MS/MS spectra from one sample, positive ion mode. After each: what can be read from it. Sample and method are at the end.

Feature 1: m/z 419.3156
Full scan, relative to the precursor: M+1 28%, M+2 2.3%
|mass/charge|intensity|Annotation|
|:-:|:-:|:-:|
|54.9496|59||
|57.0702|381|C4H9+|
|71.0860|640|C5H11+|
|85.1014|245|C6H13+|
|112.8961|152||
|149.0239|999|C8H5O3+|
|223.1197|56||
|296.2187|66||
Identity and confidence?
The ion is best explained as C26H43O4+. Eluted at 19.3 min. Collision energy 35.

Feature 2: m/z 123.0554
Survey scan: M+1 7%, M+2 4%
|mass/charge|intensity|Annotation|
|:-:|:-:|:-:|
|53.0388|95|C4H5+|
|56.0497|74|C3H6N+|
|80.0499|684|C5H6N+|
|96.0446|201|C5H6NO+|
|105.8986|73||
|123.0557|999|C6H7N2O+ precursor|
Annotation?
Likely formula C6H6N2O ([M+H]+, ion C6H7N2O+). Eluted at 19.4 min. Collision energy 35.
Structure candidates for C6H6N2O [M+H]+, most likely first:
Nicotinamide, NC(=O)c1cccnc1 49%
Isonicotinamide, NC(=O)c1ccncc1 24%
something else 27%

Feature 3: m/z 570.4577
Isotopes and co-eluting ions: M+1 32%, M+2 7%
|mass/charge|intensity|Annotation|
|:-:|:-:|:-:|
|71.0858|37||
|87.0445|55|C4H7O2+|
|89.0601|999|C4H9O2+|
|90.9830|30||
|104.9370|32||
|133.0865|533|C6H13O3+|
|176.8757|93||
|177.1127|139|C8H17O4+|
|221.1388|50|C10H21O5+|
|283.1761|38||
|327.2018|56|C14H31O8+|
|371.2288|794|C16H35O9+|
|386.6814|34||
|553.4335|52|C29H61O9+|
|570.4594|85|C29H64NO9+ precursor|
Annotation?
Likely formula C29H60O9 ([M+NH4]+, ion C29H64NO9+). Eluted at 19.6 min. Collision energy 35.
Structure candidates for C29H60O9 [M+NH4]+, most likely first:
CCCCCCCCCCCC(C)OCCOCCOCCOCCOCCOCCOCCOCCO 26%
CCCCCCCCCCCCCOCCOCCOCCOCCOCCOCCOCCOCCO 14%
CCCCCCCCCCC(CC)OCCOCCOCCOCCOCCOCCOCCOCCO (in silico) 4%
CCCCCCC(CCCCCC)OCCOCCOCCOCCOCCOCCOCCOCCO (in silico) 3%
something else 53%

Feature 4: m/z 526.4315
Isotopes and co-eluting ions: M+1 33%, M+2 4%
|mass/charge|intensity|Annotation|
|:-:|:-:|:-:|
|57.0701|56|C4H9+|
|85.1015|56|C6H13+|
|87.0443|33||
|89.0602|950||
|112.8961|69||
|133.0865|693||
|149.9955|42||
|150.0055|32||
|177.1126|135||
|239.0824|34||
|239.1494|34||
|283.1762|43|C12H27O7+|
|293.8075|32||
|319.6581|30||
|327.2025|999|C14H31O8+|
|429.2324|34||
|478.2416|33||
|509.4075|88|C27H57O8+|
|526.4332|54|C27H60NO8+ precursor|
Best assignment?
Likely formula C27H56O8 ([M+NH4]+, ion C27H60NO8+). Eluted at 19.6 min. Collision energy 35.
Structure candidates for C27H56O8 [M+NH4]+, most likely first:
CCCCCCCCCCCCCOCCOCCOCCOCCOCCOCCOCCO 19%
CCCCCCCCCCCC(C)OCCOCCOCCOCCOCCOCCOCCO (in silico) 10%
something else 71%

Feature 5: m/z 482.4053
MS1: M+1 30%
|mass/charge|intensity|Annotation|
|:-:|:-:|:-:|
|56.9981|47|C2HO2+|
|71.0858|43|C5H11+|
|73.8987|39||
|89.0601|999||
|112.8962|65||
|115.9789|42||
|133.0864|523||
|176.8757|68||
|177.1126|141||
|181.8707|51||
|195.1235|49|C8H19O5+|
|283.1759|979|C12H27O7+|
|373.7412|48||
|465.3802|77|C25H53O7+|
Annotation?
Likely formula C25H52O7 ([M+NH4]+, ion C25H56NO7+). Eluted at 19.6 min. Collision energy 35.
Structure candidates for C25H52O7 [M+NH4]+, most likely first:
CCCCCCCCCCCCCOCCOCCOCCOCCOCCOCCO 28%
CCCCCCCCCCCC(C)OCCOCCOCCOCCOCCOCCO (in silico) 6%
something else 66%

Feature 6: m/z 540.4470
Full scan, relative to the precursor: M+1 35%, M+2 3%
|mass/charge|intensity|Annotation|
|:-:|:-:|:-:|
|89.0602|780||
|96.0782|61||
|112.8963|98||
|133.0865|526||
|157.1864|69||
|176.8757|148||
|177.1127|107||
|180.0457|68||
|196.8632|61||
|208.7891|67||
|239.1490|78||
|283.1761|73|C12H27O7+|
|327.2026|999|C14H31O8+|
|524.5219|85||
What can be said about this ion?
Likely formula C28H58O8 ([M+NH4]+, ion C28H62NO8+). Eluted at 19.7 min. Collision energy 35.
Structure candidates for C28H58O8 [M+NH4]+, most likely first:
CCCCCCCCCCCCCCOCCOCCOCCOCCOCCOCCOCCO 58%
something else 42%

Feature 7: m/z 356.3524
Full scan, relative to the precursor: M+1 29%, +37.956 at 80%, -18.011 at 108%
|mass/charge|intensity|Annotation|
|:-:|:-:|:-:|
|55.0459|127||
|55.0545|174|C4H7+|
|57.0701|216|C4H9+|
|69.0701|329|C5H9+|
|71.0858|174|C5H11+|
|81.0702|195|C6H9+|
|83.0857|290|C6H11+|
|89.8930|141||
|93.0702|141|C7H9+|
|95.0857|188|C7H11+|
|97.1015|301|C7H13+|
|100.0760|126|C5H10NO+|
|107.0856|125|C8H11+|
|111.1171|176|C8H15+|
|112.8961|235||
|135.1172|159|C10H15+|
|160.9017|138||
|224.8147|132||
|303.3047|156||
|318.2732|128||
|338.3428|999|C22H44NO+|
Which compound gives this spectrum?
The ion is C22H46NO2+. Class: Fatty Acyls. Eluted at 19.7 min. Collision energy 35.
Structure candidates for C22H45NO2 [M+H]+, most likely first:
NC(=O)CCCCCCCCCCCCCCCCCCCCCO (in silico) 4%
4-hydroxydocosanamide, CCCCCCCCCCCCCCCCCCC(O)CCC(N)=O 3%
something else 93%

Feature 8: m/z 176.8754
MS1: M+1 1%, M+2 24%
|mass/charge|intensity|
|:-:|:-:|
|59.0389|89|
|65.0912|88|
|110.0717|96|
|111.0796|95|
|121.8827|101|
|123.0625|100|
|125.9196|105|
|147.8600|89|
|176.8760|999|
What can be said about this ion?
Unassigned. Eluted at 19.8 min. Collision energy 35.

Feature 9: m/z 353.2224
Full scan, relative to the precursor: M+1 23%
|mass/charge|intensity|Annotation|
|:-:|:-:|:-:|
|111.9045|79||
|160.9084|73||
|162.1283|999|C11H16N+|
|171.9006|98||
|176.8756|151||
|178.8738|92||
|190.0874|89|C11H12NO2+|
|198.1567|90||
|244.1583|370|C15H20N2O+•|
Best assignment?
The ion is C22H29N2O2+. Class: Oxazinanes. Eluted at 19.8 min. Collision energy 35.

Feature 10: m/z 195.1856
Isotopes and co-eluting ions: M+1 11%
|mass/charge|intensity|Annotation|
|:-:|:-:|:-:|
|57.9226|32||
|75.0252|29||
|89.0599|37||
|96.0687|36||
|138.1155|97||
|139.1237|153|C8H15N2+|
|179.1550|71|C11H19N2+|
|180.1620|61||
|195.1862|999|C12H23N2+ precursor|
Annotation?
The ion is C12H23N2+. Eluted at 19.9 min. Collision energy 35.

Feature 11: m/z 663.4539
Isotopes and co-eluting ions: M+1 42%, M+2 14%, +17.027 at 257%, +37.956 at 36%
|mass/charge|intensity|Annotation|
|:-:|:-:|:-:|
|57.0701|96||
|176.8759|61||
|189.1303|41||
|253.9779|43||
|299.7842|41||
|327.0791|432||
|383.1420|423|C22H24O4P+|
|439.2052|599|C26H32O4P+|
|495.2673|999|C30H40O4P+|
|498.3600|48||
|551.3298|527|C34H48O4P+|
|607.3940|564|C38H56O4P+|
|663.4555|277|C42H64O4P+ precursor|
Annotation?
Level 3: C42H63O4P | [M+H]+ | Tris(2,4-di-tert-butylphenyl)phosphate or isomer | CC(C)(C)c1ccc(OP(=O)(Oc2ccc(C(C)(C)C)cc2C(C)(C)C)Oc2ccc(C(C)(C)C)cc2C(C)(C)C)c(C(C)(C)C)c1. Eluted at 19.9 min. Collision energy 35.

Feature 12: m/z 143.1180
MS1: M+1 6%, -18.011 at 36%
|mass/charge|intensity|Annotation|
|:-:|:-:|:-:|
|52.9183|182||
|58.0763|176||
|71.0606|220|C3H7N2+|
|83.0905|172||
|96.0809|264|C6H10N+|
|106.1190|164||
|125.1077|370|C7H13N2+|
|143.1184|999|C7H15N2O+ precursor|
Annotation?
The ion is C7H15N2O+. Eluted at 20.2 min. Collision energy 35.
Structure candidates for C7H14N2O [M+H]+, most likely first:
N-(4-methyl-3,4,5,6-tetrahydro-2H-azepin-7-yl)hydroxylamine, CC1CCN=C(NO)CC1 10%
3-pyrazolidin-3-ylbutanal, CC(CC=O)C1CCNN1 8%
2,7-diazaspiro[3.5]nonan-5-ol, OC1CNCCC12CNC2 (in silico) 5%
something else 77%

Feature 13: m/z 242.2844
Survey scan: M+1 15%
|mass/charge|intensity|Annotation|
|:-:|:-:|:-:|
|57.0701|31|C4H9+ (piece *CCCC)|
|58.0654|24|C3H8N+|
|94.9301|71||
|100.1125|171|C6H14N+|
|112.8961|19||
|130.1594|40|C8H20N+|
|142.1596|369|C9H20N+|
|184.2066|57|C12H26N+|
|186.2222|134|C12H28N+|
|242.2851|999|C16H36N+ precursor|
Best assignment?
C16H36N, seen as [M]+; assigned to Tetrabutylammonium, CCCC[N+](CCCC)(CCCC)CCCC. Eluted at 20.4 min. Collision energy 35.
Structure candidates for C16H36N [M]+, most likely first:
Tetrabutylammonium, CCCC[N+](CCCC)(CCCC)CCCC 94%
something else 6%

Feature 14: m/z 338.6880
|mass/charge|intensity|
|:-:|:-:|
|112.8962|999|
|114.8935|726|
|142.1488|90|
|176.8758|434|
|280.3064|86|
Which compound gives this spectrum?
Unassigned. Eluted at 20.6 min. Collision energy 35.

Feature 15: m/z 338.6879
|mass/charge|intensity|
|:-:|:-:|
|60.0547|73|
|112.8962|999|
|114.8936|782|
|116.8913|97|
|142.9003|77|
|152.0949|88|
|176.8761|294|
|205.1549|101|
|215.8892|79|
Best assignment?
No annotation. Eluted at 20.6 min. Collision energy 35.

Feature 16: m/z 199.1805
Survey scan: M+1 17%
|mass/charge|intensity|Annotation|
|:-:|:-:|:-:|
|55.0546|198|C4H7+|
|69.0702|181|C5H9+|
|72.0445|211|C3H6NO+|
|74.0968|999|C4H12N+|
|83.0861|159|C6H11+|
|100.0760|289|C5H10NO+|
|109.9162|139||
|111.0034|129||
|132.0461|128||
|199.1809|433|C11H23N2O+ precursor|
What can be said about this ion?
Likely formula C11H22N2O ([M+H]+, ion C11H23N2O+). Eluted at 20.9 min. Collision energy 35.
Structure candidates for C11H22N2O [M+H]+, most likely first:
3-cyclohexyl-1,1-diethylurea, CCN(CC)C(=O)NC1CCCCC1 20%
something else 80%

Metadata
Organism: Vibrio cholerae
Acquired on: Thermo Fusion Orbitrap
Method: hilic pos
Strain: N16961 background
Genotype: wild type
Material: bacterial cells
Sample: sample source: Bacterial origin
Study: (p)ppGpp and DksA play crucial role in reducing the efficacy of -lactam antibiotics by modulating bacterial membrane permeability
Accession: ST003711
